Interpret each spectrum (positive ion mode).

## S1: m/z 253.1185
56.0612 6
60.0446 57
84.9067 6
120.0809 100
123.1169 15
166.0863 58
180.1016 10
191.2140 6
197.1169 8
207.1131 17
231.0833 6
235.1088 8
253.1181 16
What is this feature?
Ser-phe, NC(CO)C(=O)NC(Cc1ccccc1)C(=O)O or a close isomer (C12H16N2O4, [M+H]+). Class: Carboxylic acids and derivatives. Retention time: 187 s.
Structure candidates for C12H16N2O4 [M+H]+, most likely first: Ser-phe, NC(CO)C(=O)NC(Cc1ccccc1)C(=O)O (0.91); other (0.09)

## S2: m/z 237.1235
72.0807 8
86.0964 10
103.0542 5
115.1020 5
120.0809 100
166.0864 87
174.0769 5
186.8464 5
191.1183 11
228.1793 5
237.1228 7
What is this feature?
Peaks explained: 191.1183 C11H15N2O+, 166.0864 C9H12NO2+, 120.0809 C8H10N+. Ion C12H17N2O3+, likely [M+H]+ of C12H16N2O3; structure open. Class: Carboxylic acids and derivatives. Retention time: 189 s.
Structure candidates for C12H16N2O3 [M+H]+, most likely first: Ala-phe, CC(N)C(=O)NC(Cc1ccccc1)C(=O)O (0.30); other (0.70)

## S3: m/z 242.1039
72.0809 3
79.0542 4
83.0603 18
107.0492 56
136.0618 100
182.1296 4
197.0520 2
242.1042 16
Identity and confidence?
Fragments: 136.0618 C5H6N5+, 107.0492 C7H7O+, 83.0603 C4H7N2+, 79.0542 C6H7+. Ion C12H12N5O+, likely [M+H]+ of C12H11N5O; structure open. Class: Imidazopyrimidines. Retention time: 191 s.

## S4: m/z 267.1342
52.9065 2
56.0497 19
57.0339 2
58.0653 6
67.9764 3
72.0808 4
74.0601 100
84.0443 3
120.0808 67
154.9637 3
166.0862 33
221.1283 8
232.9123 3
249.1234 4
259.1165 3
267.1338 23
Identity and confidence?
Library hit: H-Thr-Phe-OH; C13H18N2O4; [M+H]+; CC(O)C(N)C(=O)NC(Cc1ccccc1)C(=O)O. Compound class: Carboxylic acids and derivatives. Retention time: 192 s.

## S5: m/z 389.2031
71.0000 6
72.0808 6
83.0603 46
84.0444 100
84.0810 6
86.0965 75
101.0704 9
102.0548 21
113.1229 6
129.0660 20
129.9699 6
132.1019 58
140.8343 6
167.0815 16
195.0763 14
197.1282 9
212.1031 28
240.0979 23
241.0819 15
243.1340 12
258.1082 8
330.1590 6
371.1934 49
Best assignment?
Ion C16H29N4O7+, likely [M+H]+ of C16H28N4O7; structure open. Class: Carboxylic acids and derivatives. Retention time: 195 s.
Structure candidates for C16H28N4O7 [M+H]+, most likely first: Gln-Glu-Leu, CC(C)CC(NC(=O)C(CCC(=O)O)NC(=O)C(N)CCC(N)=O)C(=O)O (0.34); Gln-Glu-Ile, CCC(C)C(NC(=O)C(CCC(=O)O)NC(=O)C(N)CCC(N)=O)C(=O)O (0.09); Glu-Gln-Leu, CC(C)CC(NC(=O)C(CCC(N)=O)NC(=O)C(N)CCC(=O)O)C(=O)O (0.08); other (0.49)

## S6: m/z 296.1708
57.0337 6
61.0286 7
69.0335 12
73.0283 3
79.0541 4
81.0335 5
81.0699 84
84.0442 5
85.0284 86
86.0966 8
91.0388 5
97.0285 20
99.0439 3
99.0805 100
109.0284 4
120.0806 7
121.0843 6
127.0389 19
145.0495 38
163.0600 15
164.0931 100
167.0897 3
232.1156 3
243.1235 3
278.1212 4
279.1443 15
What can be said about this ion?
Fragment formulas: 99.0805 C6H11O+, 85.0284 C4H5O2+. Ion C12H26NO7+, likely [M+NH4]+ of C12H22O7; structure open. Class: Organooxygen compounds. Retention time: 195 s.
Structure candidates for C12H22O7 [M+NH4]+, most likely first: OCC1OC(OC2CCCCC2O)C(O)C(O)C1O (in silico) (0.14); OCC1OC(OC2CCC(O)CC2)C(O)C(O)C1O (0.10); other (0.76)

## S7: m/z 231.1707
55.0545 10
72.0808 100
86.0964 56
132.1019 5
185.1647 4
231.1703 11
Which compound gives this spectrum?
Peaks explained: 86.0964 C5H12N+, 72.0808 C4H10N+, 55.0545 C4H7+. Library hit: ValylIsoleucine; C11H22N2O3; [M+H]+; CCC(C)C(NC(=O)C(N)C(C)C)C(=O)O. A positional isomer or stereoisomer could give the same spectrum. Belongs to Organic acids and derivatives / Carboxylic acids and derivatives. Retention time: 196 s.

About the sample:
Species: Mus musculus
Mass spectrometer: Q Exactive
Study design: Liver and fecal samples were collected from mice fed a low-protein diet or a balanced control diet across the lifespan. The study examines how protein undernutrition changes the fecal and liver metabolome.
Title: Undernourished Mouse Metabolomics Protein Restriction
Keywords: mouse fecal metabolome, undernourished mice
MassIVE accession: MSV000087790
